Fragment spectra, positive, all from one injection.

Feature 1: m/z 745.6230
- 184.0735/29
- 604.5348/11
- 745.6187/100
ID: Level 3: SM 37:1;O2 | C42H85N2O6P | [M+H]+. Retention 415 s.
Fragment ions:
184.0735 C5H15NO4P+
745.6187 precursor

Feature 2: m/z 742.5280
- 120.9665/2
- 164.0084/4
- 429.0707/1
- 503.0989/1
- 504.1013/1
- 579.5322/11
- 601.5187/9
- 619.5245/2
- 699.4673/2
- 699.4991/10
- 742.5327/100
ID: Ion C39H78NNaO8P+, likely [M+Na]+ of C39H78NO8P; structure open. Likely class: Glycerophospholipids. Retention 438 s.
Fragment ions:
164.0084 C2H8NNaO4P+
601.5187 C37H70NaO4+
619.5245 C37H72NaO5+
742.5327 precursor

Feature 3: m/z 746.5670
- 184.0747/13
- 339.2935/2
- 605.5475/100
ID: Ion formula C41H81NO8P+; adduct and structure open. Likely class: Glycerophospholipids. Retention 449 s.
Fragment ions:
184.0747 C12H10NO+
605.5475 C39H73O4+

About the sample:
Run type: pooled QC
Data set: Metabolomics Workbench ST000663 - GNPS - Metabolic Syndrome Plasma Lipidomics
Tags: Metabolomics Workbench, ST000663, MS analysis
